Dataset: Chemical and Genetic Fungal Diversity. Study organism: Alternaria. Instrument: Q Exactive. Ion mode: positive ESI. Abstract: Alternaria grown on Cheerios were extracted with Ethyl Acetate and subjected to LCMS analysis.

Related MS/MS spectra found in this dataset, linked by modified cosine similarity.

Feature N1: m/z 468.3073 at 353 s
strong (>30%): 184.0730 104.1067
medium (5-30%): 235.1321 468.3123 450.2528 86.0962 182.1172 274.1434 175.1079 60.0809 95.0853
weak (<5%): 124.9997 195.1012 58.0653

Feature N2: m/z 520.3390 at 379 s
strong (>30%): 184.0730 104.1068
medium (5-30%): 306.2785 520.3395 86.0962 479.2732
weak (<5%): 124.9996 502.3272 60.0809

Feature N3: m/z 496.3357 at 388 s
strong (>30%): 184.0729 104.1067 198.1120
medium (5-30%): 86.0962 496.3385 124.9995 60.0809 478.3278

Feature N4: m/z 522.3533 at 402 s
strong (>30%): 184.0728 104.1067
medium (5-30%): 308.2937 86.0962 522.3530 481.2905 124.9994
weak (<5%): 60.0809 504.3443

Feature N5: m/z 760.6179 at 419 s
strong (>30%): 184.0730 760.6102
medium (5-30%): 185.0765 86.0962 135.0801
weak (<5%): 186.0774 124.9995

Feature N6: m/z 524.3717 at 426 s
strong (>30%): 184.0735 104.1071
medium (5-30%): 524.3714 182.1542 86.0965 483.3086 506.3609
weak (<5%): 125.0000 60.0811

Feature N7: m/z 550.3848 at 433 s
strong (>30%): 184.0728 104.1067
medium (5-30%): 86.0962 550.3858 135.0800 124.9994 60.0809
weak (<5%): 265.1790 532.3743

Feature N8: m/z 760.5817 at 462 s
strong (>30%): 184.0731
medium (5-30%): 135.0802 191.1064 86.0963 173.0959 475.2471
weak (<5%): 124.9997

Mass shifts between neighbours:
N4 = N2 +H2 (2.0143)
N4 = N3 +C2H2 (26.0175)
N6 = N2 +H4 (4.0327)
N7 = N2 +C2H6 (30.0458)
N5 = N2 +C17H36 (240.2789)
N2 = N1 +C4H4 (52.0316)
N8 = N7 +C14H26O (210.1970)

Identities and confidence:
N4: LPC 18:1, C26H52NO7P, [M+H]+; lysophosphatidylcholine by its class-specific fragments.
N2: LPC 18:2, C26H50NO7P, [M+H]+; lysophosphatidylcholine by its class-specific fragments.
N3: Ion formula C24H51NO7P+; adduct and structure open. Likely class: Glycerophospholipids.
N6: Lipid: LPC 18:0 (C26H54NO7P, [M+H]+). The spectrum gives chain length, not branching or attachment site.
N7: Main product ions: 184.0728 C5H15NO4P+, 104.1067 C5H14NO+. Level 3: LPC 20:1 | C28H56NO7P | [M+H]+.
N5: Assigned ions: 184.0730 C5H15NO4P+, 135.0801 C9H11O+, 86.0962 C5H12N+. [M+H]+ of PC O-35:1, C43H86NO7P (rule-based lipid annotation). Only the total of carbons and double bonds is known.
N1: Lipid: LPC 14:0 (C22H46NO7P, [M+H]+).
N8: Fragments: 191.1064 C12H15O2+, 184.0731 C5H15NO4P+, 135.0802 C9H11O+. Level 3: PC 34:1 | C42H82NO8P | [M+H]+. Sum composition; the individual chains are not resolved.
